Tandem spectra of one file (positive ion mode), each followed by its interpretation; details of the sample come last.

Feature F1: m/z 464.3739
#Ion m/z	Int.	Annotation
57.0706	10.3	C4H9+
74.0971	100.0	C4H12N+
99.8810	3.4
303.3439	3.5
Annotation?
Composition C28H50NO4+; not identified further. Estimated probability 0.91. Retention 11.0 min.

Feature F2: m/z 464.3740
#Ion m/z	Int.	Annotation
57.0706	14.1	C4H9+
74.0971	100.0	C4H12N+
218.7749	10.1
218.8024	11.4
What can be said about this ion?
Composition C28H50NO4+; not identified further. Estimated probability 0.92. Retention 10.9 min.

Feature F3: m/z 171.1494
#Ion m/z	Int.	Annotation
55.0551	11.3	C4H7+
72.0451	68.2	C3H6NO+
83.0861	22.8	C6H11+
89.0715	100.0	C3H9N2O+
171.1496	85.4	C9H19N2O+ (precursor)
Which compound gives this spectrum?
Likely formula C9H18N2O ([M+H]+, ion C9H19N2O+). Estimated probability 0.91. Retention 11.1 min.
Chance of each structure for C9H18N2O [M+H]+: 3-Cyclohexyl-1,1-dimethylurea, CN(C)C(=O)NC1CCCCC1, p=28%; other, p=72%

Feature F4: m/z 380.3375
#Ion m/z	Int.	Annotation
60.9459	6.0
74.0971	23.8
89.0604	100.0
107.0704	7.9	C4H11O3+
133.0863	34.1
177.1122	8.8
195.1230	44.0	C8H19O5+
220.1433	23.0
What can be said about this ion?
Composition C20H46NO5+; not identified further. Class: Organooxygen compounds. Estimated probability 0.99. Retention 11.1 min.

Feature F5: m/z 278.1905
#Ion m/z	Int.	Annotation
58.0656	6.9	C3H8N+
84.0813	18.7	C5H10N+
91.0548	65.3	C7H7+
91.0606	8.4
105.0704	52.3	C8H9+
117.0703	54.5	C9H9+
124.1495	6.0
129.0704	6.0	C10H9+
155.0854	17.9	C12H11+
191.0855	32.2	C15H11+
204.1920	5.8
205.1012	14.9	C16H13+
218.1079	9.4
218.7520	26.0
223.2813	6.0
233.1324	70.7	C18H17+
278.1909	100.0	C20H24N+ (precursor)
What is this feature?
Composition C20H24N+; not identified further. Class: Dibenzocycloheptenes. Estimated probability 1.00. Retention 10.9 min.

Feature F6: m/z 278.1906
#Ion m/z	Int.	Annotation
50.0661	5.2
58.0659	9.4	C3H8N+
81.1132	6.5
84.0811	13.9	C5H10N+
91.0547	52.0	C7H7+
105.0702	61.6	C8H9+
117.0702	46.6	C9H9+
155.0865	10.5	C12H11+
179.0860	9.0	C14H11+
191.0859	27.9	C15H11+
205.1014	13.4	C16H13+
218.0452	45.8
218.0709	13.2
218.1098	16.7	C17H14+•
233.1325	73.4	C18H17+
278.1907	100.0	C20H24N+ (precursor)
What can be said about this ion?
Composition C20H24N+; not identified further. Class: Dibenzocycloheptenes. Estimated probability 1.00. Retention 11.0 min.

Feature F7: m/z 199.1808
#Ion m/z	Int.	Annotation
72.0448	6.1	C3H6NO+
74.0972	100.0	C4H12N+
100.0761	31.1	C5H10NO+
117.1030	5.1	C5H13N2O+
199.1806	22.4	C11H23N2O+ (precursor)
Identity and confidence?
Likely formula C11H22N2O ([M+H]+, ion C11H23N2O+). Class: Organic carbonic acids and derivatives. Estimated probability 0.95. Retention 11.1 min.
Chance of each structure for C11H22N2O [M+H]+: 3-cyclohexyl-1,1-diethylurea, CCN(CC)C(=O)NC1CCCCC1, p=20%; other, p=80%

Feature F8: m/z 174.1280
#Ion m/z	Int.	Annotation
118.0655	12.8	C8H8N+
132.0811	19.2	C9H10N+
134.0967	3.3
144.0811	2.3	C10H10N+
145.0891	4.6	C10H11N+•
146.0968	15.3
158.0964	3.1	C11H12N+
159.1048	7.2	C11H13N+•
169.0346	6.7
174.1282	100.0	C12H16N+ (precursor)
What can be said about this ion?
C12H15N, [M+H]+: 2,2,4-Trimethyl-1,2-dihydroquinoline or an isomer (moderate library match). CC1=CC(C)(C)Nc2ccccc21. Class: Organoheterocyclic compounds > Quinolines and derivatives. Retention 10.7 min.

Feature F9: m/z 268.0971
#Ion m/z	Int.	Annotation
67.0261	1.2
74.0968	1.5
184.1121	6.5	C13H14N+
212.1073	21.8	C14H14NO+
240.1014	1.3
268.0971	100.0	C16H14NO3+ (precursor)
What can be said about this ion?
Composition C16H14NO3+; not identified further. Class: Coumarins and derivatives. Estimated probability 1.00. Retention 10.8 min.
Chance of each structure: Coumarin 343, O=C(O)c1cc2cc3c4c(c2oc1=O)CCCN4CCC3 as [M+H-H2O]+, p=30%; Cc1cc(=O)oc2c1c(=O)n1c3c(cccc23)CCC1 as [M+H]+, p=4%; other, p=66%

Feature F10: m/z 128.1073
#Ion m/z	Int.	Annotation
55.0549	5.1	C4H7+
57.0707	4.8	C4H9+
57.9068	4.2
58.0294	15.0	C2H4NO+
60.0452	9.8	C2H6NO+
69.0707	9.8	C5H9+
72.0816	32.9	C4H10N+
86.0970	10.9	C5H12N+
128.1074	100.0	C7H14NO+ (precursor)
Best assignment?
Composition C7H14NO+; not identified further. Estimated probability 0.97. Retention 10.7 min.

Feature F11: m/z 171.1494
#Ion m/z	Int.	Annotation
55.0549	13.3	C4H7+
66.0797	4.9
72.0451	75.6	C3H6NO+
83.0862	32.3	C6H11+
89.0716	100.0	C3H9N2O+
100.1121	5.0	C6H14N+
171.1494	94.2	C9H19N2O+ (precursor)
Which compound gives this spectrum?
Likely formula C9H18N2O ([M+H]+, ion C9H19N2O+). Estimated probability 0.90. Retention 11.2 min.
Chance of each structure for C9H18N2O [M+H]+: 3-Cyclohexyl-1,1-dimethylurea, CN(C)C(=O)NC1CCCCC1, p=28%; other, p=72%

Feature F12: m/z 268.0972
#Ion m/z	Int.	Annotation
66.9900	1.0
74.0972	2.1
110.1239	1.0
184.1120	7.3	C13H14N+
212.0855	1.6
212.1072	20.3	C14H14NO+
225.9937	1.0
240.0997	1.9
268.0971	100.0	C16H14NO3+ (precursor)
Identity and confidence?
Composition C16H14NO3+; not identified further. Class: Coumarins and derivatives. Estimated probability 1.00. Retention 10.7 min.
Chance of each structure: Coumarin 343, O=C(O)c1cc2cc3c4c(c2oc1=O)CCCN4CCC3 as [M+H-H2O]+, p=30%; Cc1cc(=O)oc2c1c(=O)n1c3c(cccc23)CCC1 as [M+H]+, p=4%; other, p=66%

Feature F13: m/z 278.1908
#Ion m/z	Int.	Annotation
58.0659	6.3	C3H8N+
61.0316	5.0
84.0812	18.9	C5H10N+
91.0549	62.1	C7H7+
92.9093	4.4
105.0704	52.2	C8H9+
117.0704	50.1	C9H9+
129.0701	5.4	C10H9+
155.0852	14.7	C12H11+
167.9895	4.9
178.0778	5.9
179.0859	10.6	C14H11+
191.0855	20.7	C15H11+
205.1006	15.9
218.1082	18.7
233.1330	73.5	C18H17+
278.1908	100.0	C20H24N+ (precursor)
Best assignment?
Composition C20H24N+; not identified further. Class: Dibenzocycloheptenes. Estimated probability 1.00. Retention 11.3 min.

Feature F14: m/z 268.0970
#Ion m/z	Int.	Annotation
56.0038	1.1
74.0973	2.8
184.1127	6.8	C13H14N+
212.1073	19.7	C14H14NO+
229.0839	1.0
240.1009	1.6
268.0971	100.0	C16H14NO3+ (precursor)
Best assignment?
Composition C16H14NO3+; not identified further. Class: Coumarins and derivatives. Estimated probability 1.00. Retention 11.1 min.
Chance of each structure: Coumarin 343, O=C(O)c1cc2cc3c4c(c2oc1=O)CCCN4CCC3 as [M+H-H2O]+, p=30%; Cc1cc(=O)oc2c1c(=O)n1c3c(cccc23)CCC1 as [M+H]+, p=4%; other, p=66%

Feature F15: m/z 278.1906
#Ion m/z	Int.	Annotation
58.0659	7.0	C3H8N+
84.0815	15.8	C5H10N+
91.0548	71.7	C7H7+
105.0703	62.3	C8H9+
117.0702	55.2	C9H9+
141.0718	7.3
155.0851	17.3
178.0780	9.2	C14H10+•
191.0851	33.7
205.1016	15.7	C16H13+
218.1095	16.6	C17H14+•
233.1329	82.7	C18H17+
278.1905	100.0	C20H24N+ (precursor)
Which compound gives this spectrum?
Composition C20H24N+; not identified further. Class: Dibenzocycloheptenes. Estimated probability 1.00. Retention 10.8 min.

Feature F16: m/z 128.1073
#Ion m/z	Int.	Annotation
58.0295	20.9	C2H4NO+
60.0452	8.5	C2H6NO+
69.0706	6.7	C5H9+
72.0450	7.4	C3H6NO+
72.0814	46.5	C4H10N+
83.0859	7.2	C6H11+
86.0969	10.0	C5H12N+
128.1074	100.0	C7H14NO+ (precursor)
Best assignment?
Composition C7H14NO+; not identified further. Estimated probability 0.97. Retention 10.6 min.

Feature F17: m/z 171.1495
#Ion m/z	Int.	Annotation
55.0551	10.1	C4H7+
58.9068	4.4
72.0451	92.0	C3H6NO+
74.0626	4.1
83.0864	25.0	C6H11+
89.0716	99.8	C3H9N2O+
171.1494	100.0	C9H19N2O+ (precursor)
Identity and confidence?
Likely formula C9H18N2O ([M+H]+, ion C9H19N2O+). Estimated probability 0.90. Retention 10.8 min.
Chance of each structure for C9H18N2O [M+H]+: 3-Cyclohexyl-1,1-dimethylurea, CN(C)C(=O)NC1CCCCC1, p=28%; other, p=72%

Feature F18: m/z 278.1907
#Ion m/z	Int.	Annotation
58.0658	6.5	C3H8N+
71.0165	5.6
84.0813	17.8	C5H10N+
91.0547	51.6	C7H7+
105.0704	52.2	C8H9+
117.0703	45.9	C9H9+
129.0702	9.6	C10H9+
155.0853	16.1	C12H11+
179.0861	7.9	C14H11+
191.0852	21.4
205.1011	13.2	C16H13+
218.1095	11.9	C17H14+•
233.1331	71.1	C18H17+
278.1910	100.0	C20H24N+ (precursor)
Which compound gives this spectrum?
Composition C20H24N+; not identified further. Class: Dibenzocycloheptenes. Estimated probability 1.00. Retention 10.7 min.

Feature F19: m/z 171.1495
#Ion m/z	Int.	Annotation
55.0550	6.8	C4H7+
72.0451	89.2	C3H6NO+
83.0863	27.9	C6H11+
84.9891	4.8
89.0716	100.0	C3H9N2O+
171.1496	91.5	C9H19N2O+ (precursor)
What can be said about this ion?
Likely formula C9H18N2O ([M+H]+, ion C9H19N2O+). Estimated probability 0.91. Retention 11.4 min.
Chance of each structure for C9H18N2O [M+H]+: 3-Cyclohexyl-1,1-dimethylurea, CN(C)C(=O)NC1CCCCC1, p=28%; other, p=72%

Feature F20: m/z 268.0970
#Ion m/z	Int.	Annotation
67.0264	1.1
74.0970	1.7
184.1124	6.5	C13H14N+
212.1072	22.1	C14H14NO+
240.1030	1.4	C15H14NO2+
268.0971	100.0	C16H14NO3+ (precursor)
Best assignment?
Composition C16H14NO3+; not identified further. Class: Coumarins and derivatives. Estimated probability 1.00. Retention 11.0 min.
Chance of each structure: Coumarin 343, O=C(O)c1cc2cc3c4c(c2oc1=O)CCCN4CCC3 as [M+H-H2O]+, p=30%; Cc1cc(=O)oc2c1c(=O)n1c3c(cccc23)CCC1 as [M+H]+, p=4%; other, p=66%

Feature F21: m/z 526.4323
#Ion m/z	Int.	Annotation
57.0705	6.1	C4H9+
71.0863	4.3	C5H11+
74.0969	5.6
89.0603	100.0
107.0699	3.1
133.0862	49.2
177.1115	10.1
221.0458	3.6
223.0221	6.0
247.8588	3.4
327.2009	6.9
455.3112	3.6
486.9332	2.9
What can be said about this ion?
Likely formula C27H56O8 ([M+NH4]+, ion C27H60NO8+). Class: Organooxygen compounds. Estimated probability 0.96. Retention 11.3 min.
Chance of each structure for C27H56O8 [M+NH4]+: CCCCCCCCCCCCCOCCOCCOCCOCCOCCOCCOCCO, p=19%; CCCCCCCCCCCC(C)OCCOCCOCCOCCOCCOCCOCCO (in silico), p=10%; other, p=71%

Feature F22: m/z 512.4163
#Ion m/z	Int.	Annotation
57.0707	2.3
74.0971	4.5
82.0288	2.3
86.0808	2.5
87.0446	2.4
88.0321	2.5
89.0603	100.0	C4H9O2+
99.0077	2.2
107.0601	2.2
107.0695	3.6
133.0860	61.5	C6H13O3+
177.1121	12.5	C8H17O4+
221.1399	2.7
313.0290	2.8
321.1992	2.5
327.2013	7.0
446.1271	3.0
460.2292	2.5
Annotation?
Likely formula C26H54O8 ([M+NH4]+, ion C26H58NO8+). Class: Organooxygen compounds. Estimated probability 0.92. Retention 11.0 min.
Chance of each structure for C26H54O8 [M+NH4]+: Dodecylheptaglycol, CCCCCCCCCCCCOCCOCCOCCOCCOCCOCCOCCO, p=32%; CCCCCCCCCCC(C)OCCOCCOCCOCCOCCOCCOCCO (in silico), p=4%; other, p=64%

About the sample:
MS platform: Q Exactive HF
Preparation in this study: Cell pellets from exponentially growing cultures extracted with 20% or 80% MeOH; CutA protein flow-injected with extract; Q Exactive HF.
Run type: pooled QC
Project: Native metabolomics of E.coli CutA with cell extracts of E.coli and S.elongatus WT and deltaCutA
